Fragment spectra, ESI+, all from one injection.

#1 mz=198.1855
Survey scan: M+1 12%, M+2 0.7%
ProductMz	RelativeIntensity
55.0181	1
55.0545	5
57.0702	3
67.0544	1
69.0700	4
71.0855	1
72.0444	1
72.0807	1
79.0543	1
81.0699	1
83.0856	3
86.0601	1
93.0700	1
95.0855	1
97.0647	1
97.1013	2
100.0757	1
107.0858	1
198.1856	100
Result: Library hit: Azacyclotridecan-2-one; C12H23NO; [M+H]+; O=C1CCCCCCCCCCCN1. Could also be N-Octyl-2-pyrrolidone (CCCCCCCCN1CCCC1=O). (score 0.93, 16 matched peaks). tR 7.7 min. Collision energy 57.
Assigned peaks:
- 55.0545 C4H7+ loss of C8H17NO
- 57.0702 C4H9+ loss of C8H15NO
- 67.0544 C5H7+ loss of C7H17NO
- 69.0700 C5H9+ loss of C7H15NO
- 71.0855 C5H11+ loss of C7H13NO
- 72.0807 C4H10N+ loss of C8H14O
- 79.0543 C6H7+ loss of C6H17NO
- 81.0699 C6H9+ loss of C6H15NO
- 83.0856 C6H11+ loss of C6H13NO
- 86.0601 C4H8NO+ loss of C8H16
- 93.0700 C7H9+ loss of C5H15NO
- 95.0855 C7H11+ loss of C5H13NO
- 97.0647 C6H9O+ loss of C6H15N
- 97.1013 C7H13+ loss of C5H11NO
- 100.0757 C5H10NO+ loss of C7H14
- 107.0858 C8H11+ loss of C4H13NO
- 198.1856 precursor

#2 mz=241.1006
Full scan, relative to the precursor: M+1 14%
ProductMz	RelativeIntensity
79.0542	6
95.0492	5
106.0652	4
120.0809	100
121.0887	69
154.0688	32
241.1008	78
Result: Ion C11H17N2O2S+, likely [M+H]+ of C11H16N2O2S; structure open. Estimated probability 0.96. tR 8.1 min. Collision energy 57.
Assigned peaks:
- 79.0542 C6H7+ loss of C5H10N2O2S
- 95.0492 C6H7O+ loss of C5H10N2OS
- 106.0652 C7H8N+ loss of C4H9NO2S
- 120.0809 C8H10N+ loss of C3H7NO2S
- 121.0887 C8H11N+•
- 154.0688 C8H12NS+ loss of C3H5NO2
- 241.1008 precursor

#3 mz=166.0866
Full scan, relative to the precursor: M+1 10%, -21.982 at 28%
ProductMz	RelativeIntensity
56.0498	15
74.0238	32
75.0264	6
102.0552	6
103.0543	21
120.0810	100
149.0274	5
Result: Composition C9H12NO2+; not identified further. Estimated probability 1.00. tR 8.5 min. Collision energy 57.
Assigned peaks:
- 56.0498 C3H6N+ loss of C6H6O2
- 74.0238 C2H4NO2+ loss of C7H8
- 102.0552 C4H8NO2+ loss of C5H4
- 103.0543 C8H7+ loss of CH5NO2
- 120.0810 C8H10N+ loss of CH2O2

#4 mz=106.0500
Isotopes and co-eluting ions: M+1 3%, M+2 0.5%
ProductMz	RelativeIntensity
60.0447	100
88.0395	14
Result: Composition C3H8NO3+; not identified further. Estimated probability 1.00. tR 8.6 min. Collision energy 57.
Assigned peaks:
- 60.0447 C2H6NO+ loss of CH2O2
- 88.0395 C3H6NO2+ loss of H2O

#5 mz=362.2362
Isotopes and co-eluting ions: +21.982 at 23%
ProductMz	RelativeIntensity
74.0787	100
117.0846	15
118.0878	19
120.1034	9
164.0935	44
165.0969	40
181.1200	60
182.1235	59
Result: Not annotated. tR 8.7 min. Collision energy 57.

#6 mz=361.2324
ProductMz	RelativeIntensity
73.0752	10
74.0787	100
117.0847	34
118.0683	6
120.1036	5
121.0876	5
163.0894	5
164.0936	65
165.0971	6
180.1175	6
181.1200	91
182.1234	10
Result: Not annotated. tR 8.8 min. Collision energy 57.

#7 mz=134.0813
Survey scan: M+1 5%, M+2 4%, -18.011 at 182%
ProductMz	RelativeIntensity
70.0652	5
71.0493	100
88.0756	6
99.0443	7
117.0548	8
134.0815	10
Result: Composition C5H12NO3+; not identified further. Estimated probability 1.00. tR 9.5 min. Collision energy 57.
Assigned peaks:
- 70.0652 C4H8N+ loss of CH2O2 + H2O
- 71.0493 C4H7O+ loss of CH5NO2
- 88.0756 C4H10NO+ loss of CH2O2
- 99.0443 C5H7O2+ loss of H2O + NH3
- 117.0548 C5H9O3+ loss of NH3
- 134.0815 precursor

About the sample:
Organism listed for the study: Eggerthella lenta
Mass spectrometer: Thermo Q Exactive HF hybrid Orbitrap
Sample metadata: time: 56; material: Bacterial culture supernatant; sample: HR_2243_TP4i_2; strain: 2243; arg group: HR
Study: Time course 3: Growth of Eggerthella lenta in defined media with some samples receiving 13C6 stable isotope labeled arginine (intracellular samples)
